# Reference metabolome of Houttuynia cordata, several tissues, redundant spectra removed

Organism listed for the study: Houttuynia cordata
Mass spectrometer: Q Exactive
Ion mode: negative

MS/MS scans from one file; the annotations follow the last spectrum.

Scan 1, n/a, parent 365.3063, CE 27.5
61.9879 23
71.0502 38
121.0296 31
153.1287 53 C10H17O-
183.1755 72 C12H23O-
321.3163 999 C22H41O- (loss of CO2)
322.3201 168
347.2959 253 C23H39O2- (loss of H2O)
348.2979 43
365.3064 395 C23H41O3- precursor
Scan 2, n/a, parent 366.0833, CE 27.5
116.0507 29
160.0407 999 C9H6NO2-
161.0442 53
204.0303 42 C10H6NO4-
366.0832 206 C16H16NO9- precursor
Scan 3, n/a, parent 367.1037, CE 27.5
67.0190 44 C4H3O-
71.0139 37 C3H3O2-
93.0347 294 C6H5O-
111.0454 52 C6H7O2-
117.0349 20 C8H5O-
134.0376 214 C8H6O2-•
137.0248 46 C7H5O3-
155.0352 42 C7H7O4-
173.0457 999 C7H9O5-
174.0490 52
191.0567 21 C7H11O6- quinate
193.0508 152 C10H9O4-
367.1040 37 C17H19O9- precursor
Scan 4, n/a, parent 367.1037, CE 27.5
59.0138 21 C2H3O2- acetate or sugar cross-ring ion
67.0190 54 C4H3O-
71.0139 30 C3H3O2-
93.0347 283 C6H5O-
111.0454 49 C6H7O2-
134.0376 244 C8H6O2-•
137.0247 43 C7H5O3-
149.0612 20 C9H9O2-
155.0353 47 C7H7O4-
173.0457 999 C7H9O5-
174.0490 50
191.0564 74 C7H11O6- quinate
193.0508 179 C10H9O4-
367.1039 33 C17H19O9- precursor
Scan 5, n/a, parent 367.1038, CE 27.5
89.0397 21 C7H5-
93.0348 34 C6H5O-
111.0454 26 C6H7O2-
117.0349 88 C8H5O-
134.0376 839 C8H6O2-•
135.0409 43
149.0611 61 C9H9O2-
155.0354 28 C7H7O4-
173.0458 61 C7H9O5-
191.0563 68 C7H11O6- quinate
193.0508 999 C10H9O4-
194.0542 57
367.1038 89 C17H19O9- precursor
Scan 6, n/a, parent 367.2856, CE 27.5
61.9882 30
97.0297 25
123.0093 28
137.0243 32
149.0974 288 C10H13O-
167.1445 60 C11H19O-
169.1233 31
169.1601 35
171.1393 438 C10H19O2-
172.1423 28
181.1602 34
185.1550 32
195.1392 175 C12H19O2-
197.1549 999 C12H21O2-
198.1584 68
205.1598 267 C14H21O-
209.1549 32
213.1492 60 C12H21O3-
236.1417 120 C14H20O3-•
293.2860 26
305.2849 56 C21H37O- (loss of CH2O3)
321.2811 44 C21H37O2- (loss of CH2O2)
339.2908 34
349.2750 296 C22H37O3- (loss of H2O)
350.2788 41
367.2841 422 C22H39O4- precursor
Scan 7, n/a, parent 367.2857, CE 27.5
61.9883 139
137.0243 21
155.1449 26
167.1443 40 C11H19O-
169.1602 20
171.1392 166 C10H19O2-
181.1600 22
192.1514 23
195.1392 51 C12H19O2-
196.1476 80
197.1548 276 C12H21O2-
210.1626 71
234.9316 21
236.1418 35
295.3010 28
305.2855 217 C21H37O- (loss of CH2O3)
306.2870 27
321.2779 26
323.2957 999 C21H39O2- (loss of CO2)
324.2996 129
349.2753 79 C22H37O3- (loss of H2O)
367.2864 176 C22H39O4- precursor
Scan 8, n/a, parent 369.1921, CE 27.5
59.0139 37
67.0190 28
69.0346 75 C4H5O-
83.0139 40 C4H3O2-
85.0296 38
105.0195 166 C3H5O4-
108.0217 26
111.0089 47 C5H3O3-
113.0250 26
145.0143 36
181.1599 23
207.1753 34
209.1911 154 C14H25O-
221.1915 34
237.1861 102 C15H25O2-
249.1858 59 C16H25O2-
252.1963 38
253.2006 117
263.1650 41 C16H23O3-
265.1805 109 C16H25O3-
277.1808 48 C17H25O3- (loss of C2H4O4)
281.1758 38
293.1759 138 C17H25O4- (loss of C2H4O3)
295.1914 40 C17H27O4- (loss of C2H2O3)
321.1709 999 C18H25O5- (loss of CH4O2)
322.1743 138
323.1868 52 C18H27O5- (loss of CH2O2)
351.1821 25
Scan 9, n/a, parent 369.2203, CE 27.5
78.9591 999 O3P-
96.9698 341 H2O4P-
369.2202 158 C20H34O4P- precursor
Scan 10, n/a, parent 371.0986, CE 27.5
59.0138 25 C2H3O2-
67.0188 24 C4H3O-
85.0296 74 C4H5O2-
87.0088 27 C3H3O3-
93.0347 154 C6H5O-
109.0296 29 C6H5O2-
111.0452 37 C6H7O2-
127.0406 22 C6H7O3-
135.0455 850 C8H7O2-
136.0488 50
137.0246 27 C7H5O3-
153.0558 20 C8H9O3-
155.0353 30 C7H7O4-
161.0246 32 C9H5O3-
173.0457 372 C7H9O5-
179.0352 55 C9H7O4-
191.0563 999 C7H11O6-
192.0599 52
197.0454 38 C9H9O5-
341.0890 20
353.0881 80
371.0985 228 C16H19O10- precursor
Scan 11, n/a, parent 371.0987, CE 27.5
85.0297 59 C4H5O2-
93.0348 116 C6H5O-
111.0454 24
135.0455 226 C8H7O2-
137.0249 22
161.0249 24
173.0458 363 C7H9O5-
179.0350 26
191.0564 999 C7H11O6-
192.0600 51
341.0898 20
353.0884 59 C16H17O9- (loss of H2O)
371.0986 190 C16H19O10- precursor
Scan 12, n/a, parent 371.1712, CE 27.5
69.0347 45 C4H5O-
83.0139 33
111.0090 64 C5H3O3-
112.9883 25
124.0169 25
135.0303 43 C4H7O5-
142.9985 20
152.0119 22
173.0094 23
179.1438 28
181.1600 130 C12H21O-
193.1601 38
197.1546 44 C12H21O2-
209.1548 43 C13H21O2-
221.1546 58 C14H21O2-
235.1341 36
237.1497 125 C14H21O3-
249.1495 39
265.1445 162 C15H21O4-
293.1396 999 C16H21O5- (loss of C2H6O3)
294.1431 110
325.1660 56 C17H25O6- (loss of CH2O2)
353.1601 27

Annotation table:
1 (365.3063): Likely formula C23H42O3 ([M-H]-, ion C23H41O3-).
Structure candidates for C23H42O3 [M-H]-, most likely first: 13-formyl-2-methylidenehenicosanoic acid, C=C(CCCCCCCCCCC(C=O)CCCCCCCC)C(=O)O, p=0.07 | not listed, p=0.93
2 (366.0833): Likely formula C16H17NO9 ([M-H]-, ion C16H16NO9-).
Structure candidates for C16H17NO9 [M-H]-, most likely first: Xanthurenate-8-O-glucoside, O=C(O)c1cc(O)c2cccc(OC3OC(CO)C(O)C(O)C3O)c2n1, p=0.35 | Zeanoside B, O=C(O)c1cc(=O)[nH]c2c(OC3OC(CO)C(O)C(O)C3O)cccc12, p=0.16 | O=C(O)c1cc(OC2OC(CO)C(O)C(O)C2O)nc2c(O)cccc12 (in silico), p=0.03 | not listed, p=0.46
3 (367.1037): Neutral formula C17H20O9 ([M-H]-); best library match 4-Feruloylquinic acid, SMILES COc1cc(C=CC(=O)OC2C(O)CC(O)(C(=O)O)CC2O)ccc1O.
4 (367.1037): Level 2: 4-Feruloylquinic acid | C17H20O9 | [M-H]- | COc1cc(C=CC(=O)OC2C(O)CC(O)(C(=O)O)CC2O)ccc1O
5 (367.1038): Level 2: 3-O-Feruloylquinic acid | C17H20O9 | [M-H]- | COc1cc(C=CC(=O)OC2CC(O)(C(=O)O)CC(O)C2O)ccc1O
6 (367.2856): Likely formula C22H40O4 ([M-H]-, ion C22H39O4-).
7 (367.2857): Ion formula C22H39O4-; adduct and structure open.
8 (369.1921): Tentative composition C19H29O7-.
9 (369.2203): Likely formula C20H35O4P ([M-H]-, ion C20H34O4P-). Class: Prenol lipids.
Structure candidates for C20H35O4P [M-H]-, most likely first: CC(C)=CCCC(C)=CCCC(C)=CCCC(C)=CCOP(=O)(O)O, p=0.25 | C=C1CCC2C(C)(C)CCCC2(C)C1CCC(C)=CCOP(=O)(O)O (in silico), p=0.03 | not listed, p=0.72
10 (371.0986): Level 3: related to the [M-H]- ion of Cryptochlorogenic acid, O=C(C=Cc1ccc(O)c(O)c1)OC1C(O)CC(O)(C(=O)O)CC1O, with +H2O (+18.0106 Da). 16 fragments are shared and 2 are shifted. Ion formula C16H19O10-. Suggests water added: a hydrated form, or a less dehydrated ion of the same compound. The link is tentative.
11 (371.0987): Likely formula C16H20O10 ([M-H]-, ion C16H19O10-).
Structure candidates for C16H20O10 [M-H]-, most likely first: O=C(CC(O)c1ccc(O)c(O)c1)OC1CC(O)(C(=O)O)CC(O)C1O, p=0.25 | O=C(O)C(Cc1ccc(O)c(O)c1)OC1CC(O)(C(=O)O)CC(O)C1O, p=0.03 | not listed, p=0.72
12 (371.1712): Ion formula C18H27O8-; adduct and structure open.
